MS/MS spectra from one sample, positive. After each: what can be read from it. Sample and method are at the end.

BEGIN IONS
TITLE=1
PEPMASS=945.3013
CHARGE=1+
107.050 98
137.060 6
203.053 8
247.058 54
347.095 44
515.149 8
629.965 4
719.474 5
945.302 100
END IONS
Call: Unknown. RT 744 s.

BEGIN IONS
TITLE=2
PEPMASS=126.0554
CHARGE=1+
80.050 5 C5H6N+ loss of CH2O2
81.034 4 C5H5O+ loss of CH3NO
108.045 38 C6H6NO+ loss of H2O
109.029 2 C6H5O2+ loss of NH3
109.048 5
126.056 100 C6H8NO2+ precursor
END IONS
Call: Composition C6H8NO2+; not identified further. RT 745 s.

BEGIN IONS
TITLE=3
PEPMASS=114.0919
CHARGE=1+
67.055 1 C5H7+ loss of CH5NO
68.050 2 C4H6N+ loss of C2H6O
69.034 1 C4H5O+ loss of C2H7N
69.071 5 C5H9+ loss of CH3NO
70.066 1 C4H8N+ loss of C2H4O
72.045 1 C3H6NO+ loss of C3H6
72.082 1 C4H10N+ loss of C2H2O
79.055 5 C6H7+ loss of H2O + NH3
86.061 2 C4H8NO+ loss of C2H4
86.097 1 C5H12N+ loss of CO
96.045 1
96.082 6 C6H10N+ loss of H2O
97.066 3 C6H9O+ loss of NH3
114.092 100 C6H12NO+ precursor
END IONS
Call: Composition C6H12NO+; not identified further. RT 745 s.

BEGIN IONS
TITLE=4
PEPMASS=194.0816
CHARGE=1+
58.066 23 C3H8N+
67.055 21 C5H7+
79.055 23 C6H7+
81.034 21 C5H5O+
81.071 39 C6H9+
89.060 64 C4H9O2+
93.071 39 C7H9+
95.086 27 C7H11+ loss of C3HNO3
98.061 57 C5H8NO+ loss of C5H4O2
103.055 24 C8H7+ loss of C2H5NO3
107.050 51 C7H7O+ loss of C3H5NO2
107.086 24 C8H11+ loss of C2HNO3
135.045 91 C8H7O2+ loss of C2H5NO
135.081 24 C9H11O+ loss of CHNO2
135.117 46
154.063 100 C8H10O3+•
163.039 20 C9H7O3+ loss of CH5N
163.076 35
176.071 21 C10H10NO2+ loss of H2O
177.054 21
177.127 23
194.081 85 C10H12NO3+ precursor
END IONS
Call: Composition C10H12NO3+; not identified further. RT 746 s.

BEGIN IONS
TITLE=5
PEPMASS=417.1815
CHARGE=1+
90.056 4 C3H8NO2+
107.050 100 C7H7O+
108.053 9
146.060 25 C9H8NO+
167.071 5 C9H11O3+
188.071 76 C11H10NO2+
189.075 11
255.102 5
294.113 42 C18H16NO3+
295.117 10
311.140 40 C18H19N2O3+
312.144 10
END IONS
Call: Likely formula C25H24N2O4 ([M+H]+, ion C25H25N2O4+). RT 749 s.

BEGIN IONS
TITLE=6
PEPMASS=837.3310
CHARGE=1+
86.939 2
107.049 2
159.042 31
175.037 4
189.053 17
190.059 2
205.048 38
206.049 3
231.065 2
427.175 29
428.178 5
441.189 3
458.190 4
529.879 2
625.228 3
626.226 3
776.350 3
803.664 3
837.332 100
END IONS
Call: Unknown. RT 750 s.

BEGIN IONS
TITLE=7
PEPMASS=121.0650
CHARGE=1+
53.039 5 C4H5+ loss of C4H4O
79.055 12 C6H7+ loss of C2H2O
80.050 6
91.055 25 C7H7+ loss of CH2O
93.045 8
93.071 57 C7H9+ loss of CO
94.042 6 C6H6O+•
94.066 13
94.074 3
95.050 8 C6H7O+ loss of C2H2
103.055 35 C8H7+ loss of H2O
104.058 5
105.071 12
121.065 100 C8H9O+ precursor
END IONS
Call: Composition C8H9O+; not identified further. RT 752 s.

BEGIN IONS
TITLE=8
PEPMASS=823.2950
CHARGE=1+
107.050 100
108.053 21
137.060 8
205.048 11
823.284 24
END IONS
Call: Not annotated. RT 754 s.

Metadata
Organism or sample type: Cyrtopodium glutiniferum
Instrument: Q Exactive Plus
Preparation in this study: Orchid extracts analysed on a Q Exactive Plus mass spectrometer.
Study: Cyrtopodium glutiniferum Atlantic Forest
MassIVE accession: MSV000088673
